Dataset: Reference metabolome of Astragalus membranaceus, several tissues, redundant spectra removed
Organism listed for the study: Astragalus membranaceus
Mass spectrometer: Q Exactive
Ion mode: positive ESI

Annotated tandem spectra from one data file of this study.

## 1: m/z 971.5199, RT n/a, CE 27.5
71.0500  27 (C4H7O+)
81.0709  13 (C6H9+)
83.0497  10 (C5H7O+)
85.0291  55 (C4H5O2+)
95.0133  9 (C5H3O2+)
95.0861  39 (C7H11+)
107.0859  18 (C8H11+)
109.1016  26 (C8H13+)
119.0854  12 (C9H11+)
121.1013  15 (C9H13+)
129.0549  11 (C6H9O3+)
133.1011  15 (C10H13+)
135.1168  19 (C10H15+)
141.0183  49 (C6H5O4+)
147.1173  17 (C11H15+)
149.1327  12 (C11H17+)
159.1171  12 (C12H15+)
161.1323  14 (C12H17+)
163.1477  11 (C12H19+)
173.1322  11 (C13H17+)
175.1481  12 (C13H19+)
177.1639  11 (C13H21+)
187.1480  12 (C14H19+)
189.1639  14 (C14H21+)
201.1637  19 (C15H21+)
203.1794  24 (C15H23+)
215.1791  14 (C16H23+)
217.1952  9 (C16H25+)
229.1954  13 (C17H25+)
243.2109  14 (C18H27+)
405.3510  16 (C30H45+)
423.3624  100 (C30H47O+)
451.3548  13
469.3678  41 (C31H49O3+)
581.3829  27 (C36H53O6+)
599.3947  13 (C36H55O7+)
Result: Ion C49H79O19+, likely [M+H]+ of C49H78O19; structure open.

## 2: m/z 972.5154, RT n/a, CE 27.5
69.0707  15 (C5H9+)
81.0340  17 (C5H5O+)
81.0707  21 (C6H9+)
85.0291  38 (C4H5O2+)
87.0082  15 (C3H3O3+)
93.0704  12 (C7H9+)
95.0862  38 (C7H11+)
97.0288  16 (C5H5O2+)
105.0188  12 (C3H5O4+)
107.0858  22 (C8H11+)
109.0288  25 (C6H5O2+)
109.1017  40 (C8H13+)
119.0857  19 (C9H11+)
121.1013  20 (C9H13+)
123.1171  12 (C9H15+)
127.0392  37 (C6H7O3+)
133.1018  16 (C10H13+)
135.1166  17 (C10H15+)
145.1012  17 (C11H13+)
147.1166  19 (C11H15+)
149.1322  14 (C11H17+)
159.0288  11 (C6H7O5+)
159.1168  19 (C12H15+)
161.1325  11 (C12H17+)
171.1165  13 (C13H15+)
173.1329  15 (C13H17+)
187.1487  17 (C14H19+)
213.1641  11 (C16H21+)
227.1796  11 (C17H23+)
239.1790  13 (C18H23+)
405.3516  96 (C30H45+)
423.3619  96 (C30H47O+)
653.4064  22 (C39H57O8+)
671.4167  100 (C39H59O9+)
919.4592  12
937.4805  17 (C48H73O18+ loss of H2O + NH3)
Result: Ion C48H78NO19+, likely [M+NH4]+ of C48H74O19; structure open.

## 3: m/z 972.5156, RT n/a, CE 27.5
69.0344  15 (C4H5O+)
71.0499  7 (C4H7O+)
73.0656  2
83.0863  4
85.0654  4 (C5H9O+)
95.0862  2
97.0290  100 (C5H5O2+)
97.1018  5 (C7H13+)
107.0860  12 (C8H11+)
109.1016  5 (C8H13+)
123.1168  2
125.0962  22 (C8H13O+)
137.0232  3
139.0391  3
141.1276  3
143.1068  39 (C8H15O2+)
157.0496  12 (C7H9O4+)
165.0186  4 (C8H5O4+)
183.0286  6 (C8H7O5+)
187.1483  2
199.1478  2
201.0388  3
243.0502  7 (C10H11O7+)
303.0708  5 (C12H15O9+)
419.3302  5 (C30H43O+)
437.3413  8 (C30H45O2+)
455.3493  2
739.4027  4
757.4089  3
Result: Ion C48H78NO19+, likely [M+NH4]+ of C48H74O19; structure open. Likely class: Steroids and steroid derivatives.
Possible structures for C48H74O19 [M+NH4]+ (probability): CC(=O)OC1C(OC(=O)CC(=O)O)COC(OC2CCC34CC35CCC3(C)C(C6(C)CCC(C(C)(C)O)O6)C(O)CC3(C)C5CC(OC3OC(CO)C(O)C(O)C3O)C4C2(C)C)C1OC(C)=O 0.43 | CC(=O)OC1COC(OC2CCC34CC35CCC3(C)C(C6(C)CCC(C(C)(C)O)O6)C(O)CC3(C)C5CC(OC3OC(COC(=O)CC(=O)O)C(O)C(O)C3O)C4C2(C)C)C(OC(C)=O)C1O (in silico) 0.03 | other 0.54

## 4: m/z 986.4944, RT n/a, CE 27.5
69.0344  15 (C4H5O+)
69.0707  7 (C5H9+)
81.0707  27 (C6H9+)
85.0290  32 (C4H5O2+)
95.0861  27 (C7H11+)
97.0290  17 (C5H5O2+)
105.0185  7 (C3H5O4+)
107.0858  30 (C8H11+)
109.0288  16 (C6H5O2+)
109.1015  73 (C8H13+)
119.0858  35 (C9H11+)
121.1013  22 (C9H13+)
127.0390  26 (C6H7O3+)
133.1009  18 (C10H13+)
135.1167  20 (C10H15+)
145.1013  25 (C11H13+)
147.1170  15 (C11H15+)
149.1326  9 (C11H17+)
157.1011  9 (C12H13+)
159.1173  19 (C12H15+)
161.1323  15 (C12H17+)
171.1163  16 (C13H15+)
173.1327  23 (C13H17+)
175.1484  34 (C13H19+)
183.1168  16 (C14H15+)
185.1327  15 (C14H17+)
187.1485  9 (C14H19+)
197.1325  8 (C15H17+)
227.1798  9 (C17H23+)
401.3208  18 (C30H41+)
419.3300  64
437.3416  100 (C30H45O2+)
455.3510  40
667.3793  19 (C31H57NO14+•)
685.3922  45
703.4008  45
Result: The ion is C48H76NO20+. Likely class: Steroids and steroid derivatives.

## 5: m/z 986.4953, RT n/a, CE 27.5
69.0344  12 (C4H5O+)
69.0708  11 (C5H9+)
81.0342  12 (C5H5O+)
81.0705  27 (C6H9+)
85.0291  20 (C4H5O2+)
93.0703  15 (C7H9+)
95.0861  26 (C7H11+)
97.0291  15 (C5H5O2+)
105.0705  12 (C8H9+)
107.0860  24 (C8H11+)
109.0288  15 (C6H5O2+)
109.1016  71 (C8H13+)
119.0856  27 (C9H11+)
121.1015  23 (C9H13+)
127.0392  21 (C6H7O3+)
133.1012  22 (C10H13+)
135.1164  13 (C10H15+)
145.1014  20 (C11H13+)
147.1169  17 (C11H15+)
157.1015  14 (C12H13+)
159.1166  15 (C12H15+)
161.1328  12 (C12H17+)
171.1166  13 (C13H15+)
173.1320  13 (C13H17+)
175.1480  30 (C13H19+)
187.1483  14 (C14H19+)
213.1638  10 (C16H21+)
215.1431  10 (C15H19O+)
227.1792  18 (C17H23+)
401.3199  14 (C30H41+)
419.3304  60 (C30H43O+)
437.3413  100 (C30H45O2+)
455.3525  30 (C30H47O3+)
667.3868  17 (C39H55O9+)
685.3942  44 (C39H57O10+)
703.4041  58 (C39H59O11+)
Result: Ion C48H76NO20+, likely [M+NH4]+ of C48H72O20; structure open. Likely class: Steroids and steroid derivatives.

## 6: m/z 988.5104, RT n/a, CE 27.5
69.0343  15 (C4H5O+)
81.0343  15 (C5H5O+)
81.0706  31 (C6H9+)
85.0291  31 (C4H5O2+)
93.0704  18 (C7H9+)
95.0861  45 (C7H11+)
97.0289  16 (C5H5O2+)
105.0703  21 (C8H9+)
107.0860  35 (C8H11+)
109.0288  21 (C6H5O2+)
109.1016  83 (C8H13+)
119.0858  31 (C9H11+)
121.1014  27 (C9H13+)
123.1170  15 (C9H15+)
127.0392  29 (C6H7O3+)
131.0856  13 (C10H11+)
133.1013  24 (C10H13+)
135.1168  18 (C10H15+)
145.1012  28 (C11H13+)
147.1168  26 (C11H15+)
149.1327  13 (C11H17+)
159.1168  32 (C12H15+)
161.1324  31 (C12H17+)
171.1168  15 (C13H15+)
173.1325  24 (C13H17+)
175.1481  21 (C13H19+)
185.1327  16 (C14H17+)
187.1481  25 (C14H19+)
199.1481  21 (C15H19+)
201.1637  34 (C15H21+)
215.1793  13 (C16H23+)
403.3358  62 (C30H43+)
421.3462  100 (C30H45O+)
439.3568  27 (C30H47O2+)
669.3994  52 (C39H57O9+)
687.4104  24 (C39H59O10+)
Result: Ion C48H78NO20+, likely [M+NH4]+ of C48H74O20; structure open. Likely class: Steroids and steroid derivatives.
